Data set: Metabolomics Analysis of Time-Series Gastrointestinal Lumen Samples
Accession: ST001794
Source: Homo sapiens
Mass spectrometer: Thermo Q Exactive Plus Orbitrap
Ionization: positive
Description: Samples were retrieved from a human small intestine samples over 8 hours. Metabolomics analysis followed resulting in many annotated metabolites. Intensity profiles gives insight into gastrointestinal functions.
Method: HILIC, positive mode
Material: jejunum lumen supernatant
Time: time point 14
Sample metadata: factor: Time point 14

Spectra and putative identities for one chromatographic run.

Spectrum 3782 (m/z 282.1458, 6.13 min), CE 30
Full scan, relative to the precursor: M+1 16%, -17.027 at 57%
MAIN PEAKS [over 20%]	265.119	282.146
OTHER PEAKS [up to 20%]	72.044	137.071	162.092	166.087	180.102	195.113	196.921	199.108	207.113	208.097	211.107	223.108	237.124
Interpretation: Composition C13H20N3O4+; not identified further.
Peaks: 180.102 C10H14NO2+; 207.113 C11H15N2O2+; 208.097 C11H14NO3+; 211.107 C10H15N2O3+; 223.108 C11H15N2O3+; 237.124 C12H17N2O3+; 265.119 C13H17N2O4+; 282.146 C13H20N3O4+ precursor

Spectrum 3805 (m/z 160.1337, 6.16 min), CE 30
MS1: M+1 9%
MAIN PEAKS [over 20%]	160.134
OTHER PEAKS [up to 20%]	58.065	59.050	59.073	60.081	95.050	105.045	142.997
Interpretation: Composition C8H18NO2+; not identified further.
Peaks: 58.065 C3H8N+; 59.050 C3H7O+; 60.081 C3H10N+; 160.134 C8H18NO2+ precursor

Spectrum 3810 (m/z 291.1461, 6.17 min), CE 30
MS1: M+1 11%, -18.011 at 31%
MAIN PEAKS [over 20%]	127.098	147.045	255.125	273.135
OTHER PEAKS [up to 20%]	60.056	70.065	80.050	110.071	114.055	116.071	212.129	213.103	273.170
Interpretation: Tentative composition C14H19N4O3+.
Peaks: 110.071 C5H8N3+; 114.055 C5H8NO2+; 116.071 C5H10NO2+; 127.098 C5H11N4+; 147.045 C9H7O2+; 213.103 C13H13N2O+; 255.125 C14H15N4O+; 273.135 C14H17N4O2+

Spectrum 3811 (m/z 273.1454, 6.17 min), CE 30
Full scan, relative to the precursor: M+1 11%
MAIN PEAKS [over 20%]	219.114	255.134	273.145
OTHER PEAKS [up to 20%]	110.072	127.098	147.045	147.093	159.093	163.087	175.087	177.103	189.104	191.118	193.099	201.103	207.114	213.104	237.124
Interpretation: Likely formula C12H20N2O5 ([M+H]+, ion C12H21N2O5+). Class: Diazines.
Peaks: 147.045 C9H7O2+; 147.093 C9H11N2+; 163.087 C9H11N2O+; 175.087 C10H11N2O+; 177.103 C10H13N2O+; 189.104 C11H13N2O+; 191.118 C11H15N2O+; 193.099 C10H13N2O2+; 201.103 C12H13N2O+; 207.114 C11H15N2O2+; 219.114 C12H15N2O2+; 237.124 C12H17N2O3+; 255.134 C12H19N2O4+; 273.145 C12H21N2O5+ precursor
Structure candidates for C12H20N2O5 [M+H]+, most likely first: 4-[5-(3,4-dihydroxybutyl)pyrazin-2-yl]butane-1,2,3-triol, OCC(O)CCc1cnc(CC(O)C(O)CO)cn1, p=22%; 1-[6-(4-hydroxybutyl)pyrazin-2-yl]butane-1,2,3,4-tetrol, OCCCCc1cncc(C(O)C(O)C(O)CO)n1, p=6%; 4-[6-(2,3-dihydroxybutyl)pyrazin-2-yl]butane-1,2,3-triol, CC(O)C(O)Cc1cncc(CC(O)C(O)CO)n1, p=4%; 4-[5-(2,3-dihydroxybutyl)pyrazin-2-yl]butane-1,2,3-triol, CC(O)C(O)Cc1cnc(CC(O)C(O)CO)cn1, p=3%; something else, p=65%

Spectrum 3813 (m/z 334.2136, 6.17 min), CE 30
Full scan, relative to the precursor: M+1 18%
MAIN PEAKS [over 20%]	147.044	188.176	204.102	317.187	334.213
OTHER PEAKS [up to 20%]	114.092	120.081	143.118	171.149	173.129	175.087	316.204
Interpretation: Likely formula C18H27N3O3 ([M+H]+, ion C18H28N3O3+).
Peaks: 114.092 C6H12NO+; 120.081 C8H10N+; 147.044 C9H7O2+; 171.149 C9H19N2O+; 188.176 C9H22N3O+; 204.102 C12H14NO2+; 317.187 C18H25N2O3+; 334.213 C18H28N3O3+ precursor
Structure candidates for C18H27N3O3 [M+H]+, most likely first: CC(=O)NCCCCNCCCNC(=O)C=Cc1ccc(O)cc1 (in silico), p=14%; CC(=O)NCCCNCCCCNC(=O)C=Cc1ccc(O)cc1 (in silico), p=4%; something else, p=82%

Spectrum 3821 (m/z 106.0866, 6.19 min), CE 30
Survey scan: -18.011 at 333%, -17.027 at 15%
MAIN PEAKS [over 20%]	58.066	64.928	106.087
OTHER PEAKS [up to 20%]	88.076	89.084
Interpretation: Likely formula C4H11NO2 ([M+H]+, ion C4H12NO2+).
Peaks: 58.066 C3H8N+; 88.076 C4H10NO+; 106.087 C4H12NO2+ precursor
Structure candidates for C4H11NO2 [M+H]+, most likely first: 2-hydroxy-N,N-dimethylethanamine oxide, C[N+](C)([O-])CCO, p=49%; something else, p=51%

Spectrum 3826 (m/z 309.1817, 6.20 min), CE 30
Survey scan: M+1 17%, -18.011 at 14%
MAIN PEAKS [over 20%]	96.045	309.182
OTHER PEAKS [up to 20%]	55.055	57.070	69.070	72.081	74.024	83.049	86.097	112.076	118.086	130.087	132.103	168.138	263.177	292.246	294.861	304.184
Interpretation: Tentative composition C16H25N2O4+. Class: Carboxylic acids and derivatives.
Peaks: 57.070 C4H9+; 69.070 C5H9+; 72.081 C4H10N+; 74.024 C2H4NO2+; 83.049 C5H7O+; 86.097 C5H12N+; 96.045 C5H6NO+; 112.076 C6H10NO+; 118.086 C5H12NO2+; 130.087 C6H12NO2+; 132.103 C6H14NO2+; 309.182 C16H25N2O4+ precursor

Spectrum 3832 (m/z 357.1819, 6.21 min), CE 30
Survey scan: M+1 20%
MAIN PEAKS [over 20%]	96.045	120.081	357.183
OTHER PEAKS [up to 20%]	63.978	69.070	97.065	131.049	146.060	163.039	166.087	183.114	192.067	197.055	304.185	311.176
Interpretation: Likely formula C20H24N2O4 ([M+H]+, ion C20H25N2O4+). Class: Carboxylic acids and derivatives.
Peaks: 69.070 C5H9+; 96.045 C5H6NO+; 120.081 C8H10N+; 146.060 C9H8NO+; 166.087 C9H12NO2+; 192.067 C10H10NO3+; 357.183 C20H25N2O4+ precursor

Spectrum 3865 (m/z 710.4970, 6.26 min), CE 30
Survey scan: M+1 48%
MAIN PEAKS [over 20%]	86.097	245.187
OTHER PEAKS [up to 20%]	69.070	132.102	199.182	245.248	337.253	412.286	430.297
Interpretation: C38H68N3O9+ fits the precursor and fragments; [M+H]+ of C38H67N3O9. Structure not assigned.
Peaks: 86.097 C5H12N+; 245.187 C12H25N2O3+

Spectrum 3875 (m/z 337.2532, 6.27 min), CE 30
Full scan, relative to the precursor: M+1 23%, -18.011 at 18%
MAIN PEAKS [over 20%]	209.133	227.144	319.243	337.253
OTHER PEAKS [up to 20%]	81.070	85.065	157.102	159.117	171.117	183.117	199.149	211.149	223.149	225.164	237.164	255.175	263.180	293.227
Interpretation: Tentative composition C24H33O+. May be an in-source fragment.
Peaks: 81.070 C6H9+; 85.065 C5H9O+; 157.102 C12H13+; 159.117 C12H15+; 171.117 C13H15+; 183.117 C14H15+; 199.149 C15H19+; 209.133 C16H17+; 211.149 C16H19+; 223.149 C17H19+; 225.164 C17H21+; 227.144 C16H19O+; 237.164 C18H21+; 255.175 C18H23O+; 263.180 C20H23+; 293.227 C22H29+; 319.243 C24H31+; 337.253 C24H33O+ precursor

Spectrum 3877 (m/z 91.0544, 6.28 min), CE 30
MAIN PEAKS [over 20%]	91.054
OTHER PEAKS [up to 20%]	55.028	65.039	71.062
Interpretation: Composition C7H7+; not identified further.
Peaks: 65.039 C5H5+; 91.054 C7H7+ precursor

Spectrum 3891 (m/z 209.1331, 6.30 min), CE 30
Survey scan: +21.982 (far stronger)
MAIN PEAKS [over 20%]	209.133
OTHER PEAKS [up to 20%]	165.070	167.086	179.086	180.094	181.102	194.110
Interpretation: Composition C16H17+; not identified further. May be an in-source fragment.
Peaks: 165.070 C13H9+; 167.086 C13H11+; 179.086 C14H11+; 180.094 C14H12+•; 181.102 C14H13+; 194.110 C15H14+•; 209.133 C16H17+ precursor

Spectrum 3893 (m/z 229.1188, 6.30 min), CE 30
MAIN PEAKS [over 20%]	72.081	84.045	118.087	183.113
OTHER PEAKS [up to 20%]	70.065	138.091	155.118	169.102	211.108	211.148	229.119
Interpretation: Composition C10H17N2O4+; not identified further. Class: Carboxylic acids and derivatives.
Peaks: 72.081 C4H10N+; 84.045 C4H6NO+; 118.087 C5H12NO2+; 138.091 C8H12NO+; 155.118 C8H15N2O+; 183.113 C9H15N2O2+; 211.108 C10H15N2O3+; 229.119 C10H17N2O4+ precursor
Structure candidates for C10H16N2O4 [M+H]+, most likely first: Pyroglutamylvaline, CC(C)C(NC(=O)C1CCC(=O)N1)C(=O)O, p=29%; 3-(3,6-dioxo-5-propan-2-ylpiperazin-2-yl)propanoic acid, CC(C)C1NC(=O)C(CCC(=O)O)NC1=O, p=7%; something else, p=64%

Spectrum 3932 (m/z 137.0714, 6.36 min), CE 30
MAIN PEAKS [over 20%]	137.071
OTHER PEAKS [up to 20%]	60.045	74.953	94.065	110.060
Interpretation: Composition C7H9N2O+; not identified further.
Peaks: 60.045 C2H6NO+; 94.065 C6H8N+; 110.060 C6H8NO+; 137.071 C7H9N2O+ precursor

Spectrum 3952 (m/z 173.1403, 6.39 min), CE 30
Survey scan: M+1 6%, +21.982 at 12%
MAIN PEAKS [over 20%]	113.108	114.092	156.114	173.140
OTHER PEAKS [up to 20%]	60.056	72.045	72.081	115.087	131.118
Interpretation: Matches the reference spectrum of Acetylagmatine. Formula C7H16N4O, ion [M+H]+, structure CC(=O)NCCCCN=C(N)N.
Peaks: 113.108 C6H13N2+; 114.092 C6H12NO+ from *CCCCNC(C)=O; 115.087 C5H11N2O+; 131.118 C6H15N2O+; 156.114 C7H14N3O+; 173.140 C7H17N4O+ precursor

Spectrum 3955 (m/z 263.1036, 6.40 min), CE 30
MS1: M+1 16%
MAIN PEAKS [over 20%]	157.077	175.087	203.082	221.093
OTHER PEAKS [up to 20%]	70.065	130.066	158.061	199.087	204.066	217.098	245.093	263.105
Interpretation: Composition C13H15N2O4+; not identified further. Class: Indoles and derivatives.
Peaks: 70.065 C4H8N+; 130.066 C9H8N+; 157.077 C10H9N2+; 158.061 C10H8NO+; 175.087 C10H11N2O+; 203.082 C11H11N2O2+; 217.098 C12H13N2O2+; 221.093 C11H13N2O3+; 245.093 C13H13N2O3+; 263.105 C13H15N2O4+ precursor

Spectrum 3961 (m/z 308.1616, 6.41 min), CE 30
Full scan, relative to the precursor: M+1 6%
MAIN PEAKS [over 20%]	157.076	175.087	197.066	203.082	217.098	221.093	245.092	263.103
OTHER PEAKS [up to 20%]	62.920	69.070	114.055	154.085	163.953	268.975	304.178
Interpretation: Formula C15H21N3O4 ([M+H]+), rings plus double bonds: 7. No structure assigned.
Peaks: 69.070 C5H9+; 114.055 C5H8NO2+; 157.076 C10H9N2+; 175.087 C10H11N2O+; 203.082 C11H11N2O2+; 217.098 C12H13N2O2+; 221.093 C11H13N2O3+; 245.092 C13H13N2O3+; 263.103 C13H15N2O4+

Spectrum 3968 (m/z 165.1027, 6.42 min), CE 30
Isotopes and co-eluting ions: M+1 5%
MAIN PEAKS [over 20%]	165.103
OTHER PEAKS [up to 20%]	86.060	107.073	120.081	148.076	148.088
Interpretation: Composition C9H13N2O+; not identified further.
Peaks: 86.060 C4H8NO+; 107.073 C7H9N+•; 120.081 C8H10N+; 148.076 C9H10NO+; 165.103 C9H13N2O+ precursor

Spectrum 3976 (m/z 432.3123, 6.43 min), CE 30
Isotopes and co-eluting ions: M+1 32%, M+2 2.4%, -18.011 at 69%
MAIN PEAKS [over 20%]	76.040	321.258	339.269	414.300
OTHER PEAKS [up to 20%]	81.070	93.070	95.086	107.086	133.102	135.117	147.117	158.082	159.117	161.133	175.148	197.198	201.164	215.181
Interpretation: C26H43NO5, seen as [M+H-H2O]+. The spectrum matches Glycoursodeoxycholic acid, CC(CCC(=O)NCC(=O)O)C1CCC2C3C(O)CC4CC(O)CCC4(C)C3CCC12C (MSI level 2). Belongs to Steroids and steroid derivatives.
Peaks: 76.040 C2H6NO2+; 81.070 C6H9+; 93.070 C7H9+; 95.086 C7H11+; 107.086 C8H11+; 133.102 C10H13+; 135.117 C10H15+; 147.117 C11H15+; 158.082 C7H12NO3+ from *C(C)CCC(=O)NCC(=O)O; 159.117 C12H15+; 161.133 C12H17+; 175.148 C13H19+; 201.164 C15H21+; 215.181 C16H23+; 321.258 C24H33+; 339.269 C24H35O+; 414.300 C26H40NO3+

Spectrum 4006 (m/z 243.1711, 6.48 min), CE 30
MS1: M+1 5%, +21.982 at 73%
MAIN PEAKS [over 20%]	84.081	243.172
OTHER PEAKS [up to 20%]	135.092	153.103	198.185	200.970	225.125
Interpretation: Likely formula C12H22N2O3 ([M+H]+, ion C12H23N2O3+). Class: Carboxylic acids and derivatives.
Peaks: 84.081 C5H10N+; 153.103 C8H13N2O+; 243.172 C12H23N2O3+ precursor

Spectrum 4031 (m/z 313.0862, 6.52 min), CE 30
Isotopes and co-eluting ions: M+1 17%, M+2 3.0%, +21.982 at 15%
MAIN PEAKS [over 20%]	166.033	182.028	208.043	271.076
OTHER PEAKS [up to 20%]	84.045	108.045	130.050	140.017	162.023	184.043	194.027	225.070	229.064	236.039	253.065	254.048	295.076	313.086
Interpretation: Composition C13H17N2O5S+; not identified further. Class: Carboxylic acids and derivatives.
Peaks: 130.050 C5H8NO3+; 140.017 C6H6NOS+; 162.023 C5H8NO3S+; 166.033 C8H8NOS+; 182.028 C8H8NO2S+; 184.043 C8H10NO2S+; 194.027 C9H8NO2S+; 208.043 C10H10NO2S+; 225.070 C10H13N2O2S+; 253.065 C11H13N2O3S+; 271.076 C11H15N2O4S+; 295.076 C13H15N2O4S+; 313.086 C13H17N2O5S+ precursor

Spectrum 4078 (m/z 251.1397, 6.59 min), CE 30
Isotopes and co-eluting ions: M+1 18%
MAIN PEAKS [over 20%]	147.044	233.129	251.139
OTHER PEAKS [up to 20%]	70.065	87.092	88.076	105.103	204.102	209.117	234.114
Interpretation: Likely formula C13H18N2O3 ([M+H]+, ion C13H19N2O3+). Class: Cinnamic acids and derivatives.
Peaks: 70.065 C4H8N+; 88.076 C4H10NO+; 105.103 C4H13N2O+; 147.044 C9H7O2+; 204.102 C12H14NO2+; 209.117 C12H17O3+; 233.129 C13H17N2O2+; 251.139 C13H19N2O3+ precursor
Structure candidates for C13H18N2O3 [M+H]+, most likely first: 1-Coumaroyl-2-hydroxyputrescine, NCCC(O)CNC(=O)C=Cc1ccc(O)cc1, p=33%; something else, p=67%

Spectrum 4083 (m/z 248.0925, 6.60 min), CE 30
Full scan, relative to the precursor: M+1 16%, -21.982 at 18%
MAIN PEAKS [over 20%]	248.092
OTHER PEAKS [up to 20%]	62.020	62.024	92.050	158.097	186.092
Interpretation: C13H14NO4+ fits the precursor and fragments; [M+H]+ of C13H13NO4. Structure not assigned.
Peaks: 62.024 CH4NO2+; 92.050 C6H6N+; 158.097 C11H12N+; 186.092 C12H12NO+; 248.092 C13H14NO4+ precursor

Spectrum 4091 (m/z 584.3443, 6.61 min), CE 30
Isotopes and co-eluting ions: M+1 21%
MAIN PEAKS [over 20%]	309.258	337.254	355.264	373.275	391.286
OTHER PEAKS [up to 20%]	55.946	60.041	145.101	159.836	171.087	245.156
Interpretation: Likely formula C30H46O10 ([M+NH4]+, ion C30H50NO10+). Class: Steroids and steroid derivatives.
Peaks: 145.101 C11H13+; 309.258 C23H33+; 355.264 C24H35O2+; 373.275 C24H37O3+; 391.286 C24H39O4+

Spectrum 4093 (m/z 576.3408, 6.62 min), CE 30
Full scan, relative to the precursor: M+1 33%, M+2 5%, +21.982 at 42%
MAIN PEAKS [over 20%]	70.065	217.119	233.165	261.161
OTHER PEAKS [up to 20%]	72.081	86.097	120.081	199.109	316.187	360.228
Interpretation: Likely formula C29H45N5O7 ([M+H]+, ion C29H46N5O7+). Class: Polypeptides.
Peaks: 70.065 C4H8N+; 72.081 C4H10N+; 86.097 C5H12N+; 120.081 C8H10N+; 217.119 C9H17N2O4+; 233.165 C14H21N2O+; 261.161 C15H21N2O2+; 316.187 C14H26N3O5+; 360.228 C20H30N3O3+

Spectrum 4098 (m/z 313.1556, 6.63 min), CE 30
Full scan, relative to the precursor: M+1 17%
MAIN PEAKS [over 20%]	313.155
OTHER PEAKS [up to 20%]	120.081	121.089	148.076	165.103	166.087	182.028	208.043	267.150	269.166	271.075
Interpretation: Likely formula C18H20N2O3 ([M+H]+, ion C18H21N2O3+). Class: Carboxylic acids and derivatives.
Peaks: 120.081 C8H10N+; 121.089 C8H11N+•; 148.076 C9H10NO+; 165.103 C9H13N2O+; 166.087 C9H12NO2+; 267.150 C17H19N2O+; 269.166 C17H21N2O+; 313.155 C18H21N2O3+ precursor

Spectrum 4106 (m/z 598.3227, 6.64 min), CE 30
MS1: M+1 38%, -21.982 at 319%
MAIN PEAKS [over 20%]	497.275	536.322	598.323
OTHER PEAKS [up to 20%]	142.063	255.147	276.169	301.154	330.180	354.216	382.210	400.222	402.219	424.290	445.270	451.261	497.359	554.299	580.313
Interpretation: Likely formula C29H45N5O7 ([M+Na]+, ion C29H45N5NaO7+). Class: Polypeptides.
Peaks: 142.063 C8H9NNa+; 400.222 C20H31N3NaO4+; 497.275 C25H38N4NaO5+; 536.322 C28H43N5NaO4+; 580.313 C29H43N5NaO6+; 598.323 C29H45N5NaO7+ precursor

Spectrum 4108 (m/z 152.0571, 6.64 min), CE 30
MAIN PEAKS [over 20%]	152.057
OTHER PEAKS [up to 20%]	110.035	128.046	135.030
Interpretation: Composition C5H6N5O+; not identified further. Class: Imidazopyrimidines.
Peaks: 110.035 C4H4N3O+; 135.030 C5H3N4O+; 152.057 C5H6N5O+ precursor

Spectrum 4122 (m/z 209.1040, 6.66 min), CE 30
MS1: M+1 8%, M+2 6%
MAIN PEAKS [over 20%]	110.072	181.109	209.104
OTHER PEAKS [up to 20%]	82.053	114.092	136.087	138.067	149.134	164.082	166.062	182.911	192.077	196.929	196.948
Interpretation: Composition C9H13N4O2+; not identified further. Class: Carboxylic acids and derivatives.
Peaks: 110.072 C5H8N3+; 136.087 C7H10N3+; 138.067 C6H8N3O+; 164.082 C8H10N3O+; 166.062 C7H8N3O2+; 181.109 C8H13N4O+; 192.077 C9H10N3O2+; 209.104 C9H13N4O2+ precursor
